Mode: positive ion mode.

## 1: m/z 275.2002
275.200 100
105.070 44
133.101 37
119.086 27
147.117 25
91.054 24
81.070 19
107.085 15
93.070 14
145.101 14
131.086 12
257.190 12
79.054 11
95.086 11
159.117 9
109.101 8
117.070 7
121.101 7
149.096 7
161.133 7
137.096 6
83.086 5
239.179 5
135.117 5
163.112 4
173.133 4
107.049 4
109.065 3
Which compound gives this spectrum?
Composition C18H27O2+; not identified further. Confidence 1.00. tR 9.7 min.
Peak assignments: 275.200 = C18H27O2+ (precursor) | 257.190 = C18H25O+ loss of H2O | 239.179 = C18H23+ loss of 2 H2O | 173.133 = C13H17+ loss of C5H10O2 | 163.112 = C11H15O+ loss of C7H12O | 161.133 = C12H17+ loss of C6H10O2 | 159.117 = C12H15+ loss of C6H12O2 | 149.096 = C10H13O+ loss of C8H14O | 147.117 = C11H15+ loss of C7H12O2 | 145.101 = C11H13+ loss of C7H14O2 | 137.096 = C9H13O+ loss of C9H14O | 135.117 = C10H15+ loss of C8H12O2 | 133.101 = C10H13+ loss of C8H14O2 | 131.086 = C10H11+ loss of C8H16O2 | 121.101 = C9H13+ loss of C9H14O2 | 119.086 = C9H11+ loss of C9H16O2 | 117.070 = C9H9+ loss of C9H18O2 | 109.101 = C8H13+ loss of C10H14O2 | 109.065 = C7H9O+ loss of C11H18O | 107.085 = C8H11+ loss of C10H16O2 | 107.049 = C7H7O+ loss of C11H20O | 105.070 = C8H9+ loss of C10H18O2 | 95.086 = C7H11+ loss of C11H16O2 | 93.070 = C7H9+ loss of C11H18O2 | 91.054 = C7H7+ loss of C11H20O2 | 83.086 = C6H11+ loss of C12H16O2 | 81.070 = C6H9+ loss of C12H18O2 | 79.054 = C6H7+ loss of C12H20O2

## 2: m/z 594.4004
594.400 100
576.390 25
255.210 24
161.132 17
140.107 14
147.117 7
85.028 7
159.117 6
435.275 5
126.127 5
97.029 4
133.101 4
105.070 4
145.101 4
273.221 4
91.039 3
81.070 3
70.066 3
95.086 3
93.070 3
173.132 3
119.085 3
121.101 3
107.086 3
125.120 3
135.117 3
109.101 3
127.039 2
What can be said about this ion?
Likely formula C33H55NO8 ([M+H]+, ion C33H56NO8+). Likely class: Steroids and steroid derivatives. Confidence 0.95. tR 9.3 min.
Chance of each structure for C33H55NO8 [M+H]+: CC1CNC2(OC3CC4C5CCC6CC(OC7OC(CO)C(O)C(O)C7O)CCC6(C)C5CCC4(C)C3C2C)C(O)C1 (in silico): 12% | none of these: 88%
Peak assignments: 594.400 = C33H56NO8+ (precursor) | 576.390 = C33H54NO7+ loss of H2O | 435.275 = C25H39O6+ loss of C8H17NO2 | 273.221 = C19H29O+ | 255.210 = C19H27+ | 173.132 = C13H17+ | 161.132 = C12H17+ | 159.117 = C12H15+ | 147.117 = C11H15+ | 145.101 = C11H13+ | 140.107 = C8H14NO+ | 135.117 = C10H15+ | 133.101 = C10H13+ | 127.039 = C6H7O3+ | 126.127 = C8H16N+ | 121.101 = C9H13+ | 119.085 = C9H11+ | 109.101 = C8H13+ | 107.086 = C8H11+ | 105.070 = C8H9+ | 97.029 = C5H5O2+ | 95.086 = C7H11+ | 93.070 = C7H9+ | 91.039 = C3H7O3+ | 85.028 = C4H5O2+ | 81.070 = C6H9+ | 70.066 = C4H8N+

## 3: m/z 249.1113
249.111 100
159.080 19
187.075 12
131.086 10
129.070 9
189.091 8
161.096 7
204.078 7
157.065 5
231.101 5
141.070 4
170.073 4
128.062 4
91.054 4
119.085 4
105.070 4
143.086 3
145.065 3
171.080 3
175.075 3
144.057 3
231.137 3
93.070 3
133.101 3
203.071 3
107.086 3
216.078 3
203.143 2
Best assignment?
Composition C14H17O4+; not identified further. Confidence 1.00. tR 9.1 min.
Peak assignments: 249.111 = C14H17O4+ (precursor) | 231.101 = C14H15O3+ loss of H2O | 216.078 = C13H12O3+• | 204.078 = C12H12O3+• | 203.071 = C12H11O3+ loss of C2H6O | 189.091 = C12H13O2+ loss of C2H4O2 | 187.075 = C12H11O2+ loss of C2H6O2 | 175.075 = C11H11O2+ loss of C3H6O2 | 171.080 = C12H11O+ loss of C2H6O3 | 170.073 = C12H10O+• | 161.096 = C11H13O+ loss of C3H4O3 | 159.080 = C11H11O+ loss of C3H6O3 | 157.065 = C11H9O+ loss of C3H8O3 | 145.065 = C10H9O+ loss of C4H8O3 | 144.057 = C10H8O+• | 143.086 = C11H11+ loss of C3H6O4 | 141.070 = C11H9+ loss of C3H8O4 | 133.101 = C10H13+ loss of C4H4O4 | 131.086 = C10H11+ loss of C4H6O4 | 129.070 = C10H9+ loss of C4H8O4 | 128.062 = C10H8+• | 119.085 = C9H11+ loss of C5H6O4 | 107.086 = C8H11+ loss of C6H6O4 | 105.070 = C8H9+ loss of C6H8O4 | 93.070 = C7H9+ loss of C7H8O4 | 91.054 = C7H7+ loss of C7H10O4

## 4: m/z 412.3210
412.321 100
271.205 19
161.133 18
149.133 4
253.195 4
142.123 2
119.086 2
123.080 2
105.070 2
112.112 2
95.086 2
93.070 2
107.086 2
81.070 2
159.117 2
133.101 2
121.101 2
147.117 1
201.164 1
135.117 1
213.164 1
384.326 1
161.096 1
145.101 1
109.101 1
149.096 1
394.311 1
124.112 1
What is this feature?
Composition C27H42NO2+; not identified further. Likely class: Steroids and steroid derivatives. Confidence 0.91. tR 9.2 min.
Peak assignments: 412.321 = C27H42NO2+ (precursor) | 394.311 = C27H40NO+ loss of H2O | 384.326 = C26H42NO+ loss of CO | 271.205 = C19H27O+ loss of C8H15NO | 253.195 = C19H25+ loss of C8H17NO2 | 213.164 = C16H21+ loss of C11H21NO2 | 201.164 = C15H21+ | 161.133 = C12H17+ | 161.096 = C11H13O+ | 159.117 = C12H15+ | 149.133 = C11H17+ | 149.096 = C10H13O+ | 147.117 = C11H15+ | 145.101 = C11H13+ | 142.123 = C8H16NO+ | 135.117 = C10H15+ | 133.101 = C10H13+ | 123.080 = C8H11O+ | 121.101 = C9H13+ | 119.086 = C9H11+ | 112.112 = C7H14N+ | 109.101 = C8H13+ | 107.086 = C8H11+ | 105.070 = C8H9+ | 95.086 = C7H11+ | 93.070 = C7H9+ | 81.070 = C6H9+

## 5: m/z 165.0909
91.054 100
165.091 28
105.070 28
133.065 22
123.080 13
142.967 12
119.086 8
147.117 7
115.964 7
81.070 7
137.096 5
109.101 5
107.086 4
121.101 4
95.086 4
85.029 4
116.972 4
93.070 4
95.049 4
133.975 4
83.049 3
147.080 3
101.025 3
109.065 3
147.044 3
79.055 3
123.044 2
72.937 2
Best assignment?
Composition C10H13O2+; not identified further. Confidence 1.00. tR 9.9 min.
Peak assignments: 165.091 = C10H13O2+ (precursor) | 137.096 = C9H13O+ loss of CO | 133.065 = C9H9O+ loss of CH4O | 123.080 = C8H11O+ loss of C2H2O | 121.101 = C9H13+ loss of CO2 | 119.086 = C9H11+ loss of CH2O2 | 109.101 = C8H13+ loss of C2O2 | 107.086 = C8H11+ loss of C2H2O2 | 105.070 = C8H9+ loss of C2H4O2 | 95.086 = C7H11+ loss of C3H2O2 | 95.049 = C6H7O+ loss of C4H6O | 93.070 = C7H9+ loss of C3H4O2 | 91.054 = C7H7+ loss of C3H6O2 | 85.029 = C4H5O2+ loss of C6H8 | 81.070 = C6H9+ loss of C4H4O2

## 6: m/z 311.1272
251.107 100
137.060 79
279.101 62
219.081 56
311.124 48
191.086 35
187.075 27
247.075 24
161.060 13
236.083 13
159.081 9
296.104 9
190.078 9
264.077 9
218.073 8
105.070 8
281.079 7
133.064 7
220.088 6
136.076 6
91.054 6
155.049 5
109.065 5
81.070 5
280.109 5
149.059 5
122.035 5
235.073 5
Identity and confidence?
Composition C19H19O4+; not identified further. Confidence 1.00. tR 9.3 min.
Peak assignments: 311.124 = C19H19O4+ (precursor) | 281.079 = C17H13O4+ loss of C2H6 | 279.101 = C18H15O3+ loss of CH4O | 251.107 = C17H15O2+ loss of C2H4O2 | 247.075 = C17H11O2+ loss of C2H8O2 | 236.083 = C16H12O2+• | 219.081 = C16H11O+ loss of C3H8O3 | 191.086 = C15H11+ loss of C4H8O4 | 187.075 = C12H11O2+ loss of C7H8O2 | 161.060 = C10H9O2+ loss of C9H10O2 | 159.081 = C11H11O+ loss of C8H8O3 | 155.049 = C11H7O+ loss of C8H12O3 | 149.059 = C9H9O2+ loss of C10H10O2 | 137.060 = C8H9O2+ loss of C11H10O2 | 133.064 = C9H9O+ loss of C10H10O3 | 109.065 = C7H9O+ | 105.070 = C8H9+ | 91.054 = C7H7+ | 81.070 = C6H9+

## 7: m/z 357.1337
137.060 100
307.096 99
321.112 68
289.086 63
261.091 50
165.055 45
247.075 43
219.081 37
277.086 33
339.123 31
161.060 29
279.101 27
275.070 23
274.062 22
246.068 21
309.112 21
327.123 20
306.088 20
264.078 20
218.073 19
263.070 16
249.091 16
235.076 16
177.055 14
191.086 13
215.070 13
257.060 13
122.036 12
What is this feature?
Composition C20H21O6+; not identified further. Confidence 1.00. tR 9.6 min.
Peak assignments: 339.123 = C20H19O5+ loss of H2O | 327.123 = C19H19O5+ loss of CH2O | 321.112 = C20H17O4+ loss of 2 H2O | 309.112 = C19H17O4+ loss of CH4O2 | 307.096 = C19H15O4+ loss of CH6O2 | 306.088 = C19H14O4+• | 289.086 = C19H13O3+ loss of CH8O3 | 279.101 = C18H15O3+ loss of C2H6O3 | 277.086 = C18H13O3+ loss of C2H8O3 | 275.070 = C18H11O3+ loss of C2H10O3 | 274.062 = C18H10O3+• | 264.078 = C17H12O3+• | 263.070 = C17H11O3+ loss of C3H10O3 | 261.091 = C18H13O2+ loss of C2H8O4 | 249.091 = C17H13O2+ loss of C3H8O4 | 247.075 = C17H11O2+ loss of C3H10O4 | 246.068 = C17H10O2+• | 235.076 = C16H11O2+ loss of C4H10O4 | 219.081 = C16H11O+ loss of C4H10O5 | 218.073 = C16H10O+• | 215.070 = C13H11O3+ loss of C7H10O3 | 191.086 = C15H11+ loss of C5H10O6 | 177.055 = C10H9O3+ loss of C10H12O3 | 165.055 = C9H9O3+ loss of C11H12O3 | 161.060 = C10H9O2+ loss of C10H12O4 | 137.060 = C8H9O2+ | 122.036 = C7H6O2+•

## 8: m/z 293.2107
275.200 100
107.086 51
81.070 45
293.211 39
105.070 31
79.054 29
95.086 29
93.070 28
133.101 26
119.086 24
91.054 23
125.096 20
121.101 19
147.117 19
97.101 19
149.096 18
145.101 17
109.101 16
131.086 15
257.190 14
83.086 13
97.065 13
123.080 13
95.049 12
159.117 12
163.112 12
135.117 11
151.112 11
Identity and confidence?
Composition C18H29O3+; not identified further. Likely class: Fatty Acyls. Confidence 1.00. tR 9.7 min.
Peak assignments: 293.211 = C18H29O3+ (precursor) | 275.200 = C18H27O2+ loss of H2O | 257.190 = C18H25O+ loss of 2 H2O | 163.112 = C11H15O+ loss of C7H14O2 | 159.117 = C12H15+ loss of C6H14O3 | 151.112 = C10H15O+ loss of C8H14O2 | 149.096 = C10H13O+ loss of C8H16O2 | 147.117 = C11H15+ loss of C7H14O3 | 145.101 = C11H13+ loss of C7H16O3 | 135.117 = C10H15+ loss of C8H14O3 | 133.101 = C10H13+ loss of C8H16O3 | 131.086 = C10H11+ loss of C8H18O3 | 125.096 = C8H13O+ loss of C10H16O2 | 123.080 = C8H11O+ loss of C10H18O2 | 121.101 = C9H13+ loss of C9H16O3 | 119.086 = C9H11+ loss of C9H18O3 | 109.101 = C8H13+ loss of C10H16O3 | 107.086 = C8H11+ loss of C10H18O3 | 105.070 = C8H9+ loss of C10H20O3 | 97.101 = C7H13+ loss of C11H16O3 | 97.065 = C6H9O+ loss of C12H20O2 | 95.086 = C7H11+ loss of C11H18O3 | 95.049 = C6H7O+ loss of C12H22O2 | 93.070 = C7H9+ | 91.054 = C7H7+ | 83.086 = C6H11+ | 81.070 = C6H9+ | 79.054 = C6H7+

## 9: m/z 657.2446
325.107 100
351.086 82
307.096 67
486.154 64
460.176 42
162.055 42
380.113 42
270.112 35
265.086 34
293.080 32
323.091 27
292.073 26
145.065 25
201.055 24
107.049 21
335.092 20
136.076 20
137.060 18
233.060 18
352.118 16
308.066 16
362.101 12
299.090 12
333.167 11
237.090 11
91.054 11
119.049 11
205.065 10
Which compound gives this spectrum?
Likely formula C36H36N2O10 ([M+H]+, ion C36H37N2O10+). Confidence 0.99. tR 9.2 min.
Chance of each structure for C36H36N2O10 [M+H]+: COc1cc(C2Oc3c(OC)cc(C=CC(=O)NCC(O)c4ccc(O)cc4)cc3C2C(=O)NCC(O)c2ccc(O)cc2)ccc1O (in silico): 17% | none of these: 83%
Peak assignments: 486.154 = C28H24NO7+ loss of C8H13NO3 | 460.176 = C27H26NO6+ loss of C9H11NO4 | 380.113 = C21H18NO6+ | 362.101 = C21H16NO5+ | 352.118 = C20H18NO5+ | 351.086 = C20H15O6+ | 335.092 = C20H15O5+ | 333.167 = C14H25N2O7+ | 325.107 = C19H17O5+ | 323.091 = C19H15O5+ | 308.066 = C18H12O5+• | 307.096 = C19H15O4+ | 299.090 = C17H15O5+ | 293.080 = C18H13O4+ | 292.073 = C18H12O4+• | 270.112 = C16H16NO3+ | 265.086 = C17H13O3+ | 237.090 = C16H13O2+ | 233.060 = C16H9O2+ | 205.065 = C15H9O+ | 201.055 = C12H9O3+ | 162.055 = C9H8NO2+ | 145.065 = C10H9O+ | 137.060 = C8H9O2+ | 136.076 = C8H10NO+ | 119.049 = C8H7O+ | 107.049 = C7H7O+ | 91.054 = C7H7+

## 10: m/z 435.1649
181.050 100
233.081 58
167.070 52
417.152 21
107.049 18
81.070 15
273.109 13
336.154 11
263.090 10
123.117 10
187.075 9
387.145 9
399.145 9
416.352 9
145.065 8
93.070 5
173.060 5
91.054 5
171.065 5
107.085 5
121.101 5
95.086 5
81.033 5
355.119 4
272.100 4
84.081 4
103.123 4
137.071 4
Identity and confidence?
Composition C22H27O9+; not identified further. Confidence 1.00. tR 9.1 min.
Peak assignments: 417.152 = C22H25O8+ loss of H2O | 399.145 = C22H23O7+ loss of 2 H2O | 387.145 = C21H23O7+ loss of CH4O2 | 355.119 = C20H19O6+ loss of C2H8O3 | 263.090 = C14H15O5+ loss of C8H12O4 | 233.081 = C13H13O4+ | 187.075 = C12H11O2+ | 181.050 = C9H9O4+ | 173.060 = C11H9O2+ | 171.065 = C8H11O4+ | 167.070 = C9H11O3+ | 145.065 = C10H9O+ | 123.117 = C9H15+ | 121.101 = C9H13+ | 107.085 = C8H11+ | 107.049 = C7H7O+ | 95.086 = C7H11+ | 93.070 = C7H9+ | 91.054 = C7H7+ | 81.070 = C6H9+ | 81.033 = C5H5O+

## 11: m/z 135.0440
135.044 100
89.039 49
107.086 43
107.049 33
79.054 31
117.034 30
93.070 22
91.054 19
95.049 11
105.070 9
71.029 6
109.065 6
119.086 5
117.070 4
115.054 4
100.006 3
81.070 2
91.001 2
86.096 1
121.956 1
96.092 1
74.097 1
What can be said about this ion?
Composition C8H7O2+; not identified further. Possibly formed in the source. Confidence 1.00. tR 9.7 min.
Peak assignments: 135.044 = C8H7O2+ (precursor) | 117.034 = C8H5O+ loss of H2O | 107.049 = C7H7O+ loss of CO | 91.054 = C7H7+ loss of CO2 | 89.039 = C7H5+ loss of CH2O2 | 79.054 = C6H7+ loss of C2O2

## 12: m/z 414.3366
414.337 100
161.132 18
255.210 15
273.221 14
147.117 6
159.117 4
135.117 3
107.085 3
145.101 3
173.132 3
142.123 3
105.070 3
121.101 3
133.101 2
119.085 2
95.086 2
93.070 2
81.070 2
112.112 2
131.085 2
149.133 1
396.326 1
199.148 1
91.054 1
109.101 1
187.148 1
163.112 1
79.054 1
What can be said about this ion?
Composition C27H44NO2+; not identified further. Likely class: Steroids and steroid derivatives. Confidence 1.00. tR 9.1 min.
Peak assignments: 414.337 = C27H44NO2+ (precursor) | 396.326 = C27H42NO+ loss of H2O | 273.221 = C19H29O+ loss of C8H15NO | 255.210 = C19H27+ loss of C8H17NO2 | 199.148 = C15H19+ | 187.148 = C14H19+ | 173.132 = C13H17+ | 163.112 = C11H15O+ | 161.132 = C12H17+ | 159.117 = C12H15+ | 149.133 = C11H17+ | 147.117 = C11H15+ | 145.101 = C11H13+ | 142.123 = C8H16NO+ | 135.117 = C10H15+ | 133.101 = C10H13+ | 131.085 = C10H11+ | 121.101 = C9H13+ | 119.085 = C9H11+ | 112.112 = C7H14N+ | 109.101 = C8H13+ | 107.085 = C8H11+ | 105.070 = C8H9+ | 95.086 = C7H11+ | 93.070 = C7H9+ | 91.054 = C7H7+ | 81.070 = C6H9+ | 79.054 = C6H7+

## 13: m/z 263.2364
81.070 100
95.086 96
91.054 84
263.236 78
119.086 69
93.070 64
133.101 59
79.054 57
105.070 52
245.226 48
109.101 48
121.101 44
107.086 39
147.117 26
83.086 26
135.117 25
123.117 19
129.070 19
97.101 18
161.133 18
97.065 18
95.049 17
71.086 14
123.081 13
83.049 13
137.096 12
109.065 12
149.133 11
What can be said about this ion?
Composition C18H31O+; not identified further. Likely class: Fatty Acyls. Confidence 1.00. tR 9.9 min.
Peak assignments: 263.236 = C18H31O+ (precursor) | 245.226 = C18H29+ loss of H2O | 161.133 = C12H17+ loss of C6H14O | 149.133 = C11H17+ loss of C7H14O | 147.117 = C11H15+ loss of C7H16O | 137.096 = C9H13O+ loss of C9H18 | 135.117 = C10H15+ loss of C8H16O | 133.101 = C10H13+ loss of C8H18O | 123.117 = C9H15+ loss of C9H16O | 123.081 = C8H11O+ loss of C10H20 | 121.101 = C9H13+ loss of C9H18O | 119.086 = C9H11+ loss of C9H20O | 109.101 = C8H13+ loss of C10H18O | 109.065 = C7H9O+ loss of C11H22 | 107.086 = C8H11+ loss of C10H20O | 105.070 = C8H9+ loss of C10H22O | 97.101 = C7H13+ loss of C11H18O | 97.065 = C6H9O+ loss of C12H22 | 95.086 = C7H11+ loss of C11H20O | 95.049 = C6H7O+ loss of C12H24 | 93.070 = C7H9+ loss of C11H22O | 91.054 = C7H7+ loss of C11H24O | 83.086 = C6H11+ loss of C12H20O | 83.049 = C5H7O+ loss of C13H24 | 81.070 = C6H9+ loss of C12H22O | 79.054 = C6H7+ loss of C12H24O | 71.086 = C5H11+ loss of C13H20O

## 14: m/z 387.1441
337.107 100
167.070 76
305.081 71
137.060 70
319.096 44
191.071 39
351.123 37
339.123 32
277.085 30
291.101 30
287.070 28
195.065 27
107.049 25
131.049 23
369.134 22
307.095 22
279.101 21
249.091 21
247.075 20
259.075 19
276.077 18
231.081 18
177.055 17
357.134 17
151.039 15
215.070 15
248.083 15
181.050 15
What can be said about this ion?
Composition C21H23O7+; not identified further. Confidence 1.00. tR 9.6 min.
Peak assignments: 369.134 = C21H21O6+ loss of H2O | 357.134 = C20H21O6+ loss of CH2O | 351.123 = C21H19O5+ loss of 2 H2O | 339.123 = C20H19O5+ loss of CH4O2 | 337.107 = C20H17O5+ loss of CH6O2 | 319.096 = C20H15O4+ loss of CH8O3 | 305.081 = C19H13O4+ loss of C2H10O3 | 291.101 = C19H15O3+ loss of C2H8O4 | 287.070 = C19H11O3+ loss of C2H12O4 | 279.101 = C18H15O3+ loss of C3H8O4 | 277.085 = C18H13O3+ loss of C3H10O4 | 276.077 = C18H12O3+• | 259.075 = C18H11O2+ loss of C3H12O5 | 249.091 = C17H13O2+ loss of C4H10O5 | 248.083 = C17H12O2+• | 215.070 = C13H11O3+ loss of C8H12O4 | 195.065 = C10H11O4+ loss of C11H12O3 | 191.071 = C11H11O3+ loss of C10H12O4 | 181.050 = C9H9O4+ | 177.055 = C10H9O3+ | 167.070 = C9H11O3+ | 151.039 = C8H7O3+ | 137.060 = C8H9O2+ | 131.049 = C9H7O+ | 107.049 = C7H7O+

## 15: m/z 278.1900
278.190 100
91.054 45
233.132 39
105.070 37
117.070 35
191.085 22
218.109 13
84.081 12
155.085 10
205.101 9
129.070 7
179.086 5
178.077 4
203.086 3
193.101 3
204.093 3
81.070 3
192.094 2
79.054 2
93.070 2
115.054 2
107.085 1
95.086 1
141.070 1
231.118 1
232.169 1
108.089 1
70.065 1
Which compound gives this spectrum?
C20H23N, seen as [M+H]+. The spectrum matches Amitriptyline, CN(C)CCC=C1c2ccccc2CCc2ccccc21 (MSI level 2). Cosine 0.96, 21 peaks. tR 9.2 min.
Peak assignments: 278.190 = C20H24N+ (precursor) | 233.132 = C18H17+ loss of C2H7N | 218.109 = C17H14+• | 205.101 = C16H13+ (*C=C1c2ccccc2CCc2ccccc21) | 193.101 = C15H13+ loss of C5H11N | 191.085 = C15H11+ loss of C5H13N | 179.086 = C14H11+ loss of C6H13N | 155.085 = C12H11+ loss of C8H13N | 141.070 = C11H9+ loss of C9H15N | 129.070 = C10H9+ loss of C10H15N | 117.070 = C9H9+ loss of C11H15N | 115.054 = C9H7+ loss of C11H17N | 105.070 = C8H9+ loss of C12H15N | 91.054 = C7H7+ benzyl/tropylium | 84.081 = C5H10N+ loss of C15H14

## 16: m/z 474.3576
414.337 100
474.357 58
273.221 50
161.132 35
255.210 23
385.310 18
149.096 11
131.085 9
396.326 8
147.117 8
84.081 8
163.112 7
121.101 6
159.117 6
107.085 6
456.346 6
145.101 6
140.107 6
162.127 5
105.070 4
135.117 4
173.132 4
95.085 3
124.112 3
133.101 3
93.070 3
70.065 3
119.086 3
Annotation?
Composition C29H48NO4+; not identified further. Likely class: Steroids and steroid derivatives. Confidence 1.00. tR 9.4 min.
Peak assignments: 474.357 = C29H48NO4+ (precursor) | 456.346 = C29H46NO3+ loss of H2O | 414.337 = C27H44NO2+ loss of C2H4O2 | 396.326 = C27H42NO+ loss of C2H6O3 | 385.310 = C26H41O2+ loss of C3H7NO2 | 273.221 = C19H29O+ | 255.210 = C19H27+ | 163.112 = C11H15O+ | 162.127 = C11H16N+ | 161.132 = C12H17+ | 159.117 = C12H15+ | 149.096 = C10H13O+ | 147.117 = C11H15+ | 145.101 = C11H13+ | 140.107 = C8H14NO+ | 131.085 = C10H11+ | 121.101 = C9H13+ | 107.085 = C8H11+ | 105.070 = C8H9+ | 84.081 = C5H10N+

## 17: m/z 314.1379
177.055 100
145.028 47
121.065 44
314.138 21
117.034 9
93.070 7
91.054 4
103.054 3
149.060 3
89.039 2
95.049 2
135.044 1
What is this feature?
C18H19NO4, seen as [M+H]+. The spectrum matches feruloyltyramine, COc1cc(C=CC(=O)NCCc2ccc(O)cc2)ccc1O (MSI level 2). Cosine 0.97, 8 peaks. tR 9.4 min.
Peak assignments: 314.138 = C18H20NO4+ (precursor) | 177.055 = C10H9O3+ feruloyl acylium | 149.060 = C9H9O2+ (*C=Cc1ccc(O)c(OC)c1) | 145.028 = C9H5O2+ loss of C9H15NO2 | 121.065 = C8H9O+ (*CCc1ccc(O)cc1) | 117.034 = C8H5O+ loss of C10H15NO3 | 103.054 = C8H7+ | 93.070 = C7H9+ | 91.054 = C7H7+ benzyl/tropylium

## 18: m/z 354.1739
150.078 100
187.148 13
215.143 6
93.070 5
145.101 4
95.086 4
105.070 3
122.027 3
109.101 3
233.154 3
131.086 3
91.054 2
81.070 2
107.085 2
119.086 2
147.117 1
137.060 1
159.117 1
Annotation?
No confident match or formula. tR 9.6 min.

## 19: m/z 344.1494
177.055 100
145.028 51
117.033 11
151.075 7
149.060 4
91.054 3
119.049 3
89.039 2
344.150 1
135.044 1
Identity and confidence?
C19H21NO5, seen as [M+H]+. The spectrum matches n-feruloyl-3-methoxytyramine, COc1cc(C=CC(O)=NCCc2ccc(O)c(OC)c2)ccc1O (MSI level 2). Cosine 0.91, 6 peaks. tR 9.4 min.
Peak assignments: 344.150 = C19H22NO5+ (precursor) | 177.055 = C10H9O3+ loss of C9H13NO2 | 151.075 = C9H11O2+ loss of C10H11NO3 | 149.060 = C9H9O2+ loss of C10H13NO3 | 145.028 = C9H5O2+ loss of C10H17NO3 | 135.044 = C8H7O2+ | 119.049 = C8H7O+ | 117.033 = C8H5O+

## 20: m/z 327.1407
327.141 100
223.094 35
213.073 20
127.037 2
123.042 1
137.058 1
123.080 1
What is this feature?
Likely formula C14H24O7 ([M+Na]+, ion C14H24NaO7+). Confidence 0.97. tR 9.9 min.
Chance of each structure for C14H24O7 [M+Na]+: CCOC(=O)CC(C)OC(=O)CC(C)OC(=O)CC(C)O: 35% | none of these: 65%
Peak assignments: 327.141 = C14H24NaO7+ (precursor) | 223.094 = C10H16NaO4+ loss of C4H8O3 | 213.073 = C8H14NaO5+ loss of C6H10O2 | 127.037 = C4H8NaO3+

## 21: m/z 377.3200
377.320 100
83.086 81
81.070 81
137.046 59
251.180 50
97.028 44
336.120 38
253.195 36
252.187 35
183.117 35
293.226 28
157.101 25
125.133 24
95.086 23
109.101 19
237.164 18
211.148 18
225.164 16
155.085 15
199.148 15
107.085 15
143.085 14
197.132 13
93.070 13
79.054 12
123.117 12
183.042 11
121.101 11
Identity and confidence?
Composition C28H41+; not identified further. Confidence 0.94. tR 9.4 min.
Chance of each structure: CC(C)C(C)C=CC(C)C1CCC2C3=CC=C4C=CCCC4(C)C3=CCC21C as [M+H]+: 10% | 1alpha-hydroxyvitamin D2, C=C1C(=CC=C2CCCC3(C)C2CCC3C(C)C=CC(C)C(C)C)CC(O)CC1O as [M+H-2H2O]+: 3% | none of these: 87%
Peak assignments: 377.320 = C28H41+ (precursor) | 293.226 = C22H29+ loss of C6H12 | 253.195 = C19H25+ loss of C9H16 | 252.187 = C19H24+• | 251.180 = C19H23+ loss of C9H18 | 237.164 = C18H21+ loss of C10H20 | 225.164 = C17H21+ loss of C11H20 | 211.148 = C16H19+ loss of C12H22 | 199.148 = C15H19+ loss of C13H22 | 197.132 = C15H17+ loss of C13H24 | 183.117 = C14H15+ loss of C14H26 | 157.101 = C12H13+ | 155.085 = C12H11+ | 143.085 = C11H11+ | 125.133 = C9H17+ | 123.117 = C9H15+ | 121.101 = C9H13+ | 109.101 = C8H13+ | 107.085 = C8H11+ | 95.086 = C7H11+ | 93.070 = C7H9+ | 83.086 = C6H11+ | 81.070 = C6H9+ | 79.054 = C6H7+

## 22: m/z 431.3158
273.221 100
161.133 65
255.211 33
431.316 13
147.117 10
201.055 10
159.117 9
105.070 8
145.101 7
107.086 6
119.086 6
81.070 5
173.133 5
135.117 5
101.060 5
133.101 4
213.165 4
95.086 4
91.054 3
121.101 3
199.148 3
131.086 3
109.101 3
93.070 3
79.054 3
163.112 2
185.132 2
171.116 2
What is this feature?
Composition C27H43O4+; not identified further. Confidence 1.00. tR 9.7 min.
Peak assignments: 431.316 = C27H43O4+ (precursor) | 273.221 = C19H29O+ loss of C8H14O3 | 255.211 = C19H27+ loss of C8H16O4 | 213.165 = C16H21+ | 201.055 = C12H9O3+ | 173.133 = C13H17+ | 161.133 = C12H17+ | 159.117 = C12H15+ | 147.117 = C11H15+ | 145.101 = C11H13+ | 135.117 = C10H15+ | 133.101 = C10H13+ | 119.086 = C9H11+ | 107.086 = C8H11+ | 105.070 = C8H9+ | 101.060 = C5H9O2+ | 81.070 = C6H9+

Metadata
Sample origin: Solanum lycopersicum
Mass spectrometer: Q Exactive
Extract: methanol-water (1:1)
Material: Seedling
Time: 2 days post planting
Method: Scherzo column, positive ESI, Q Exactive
Study: Tomato Endophyte Positive Mode
Accession: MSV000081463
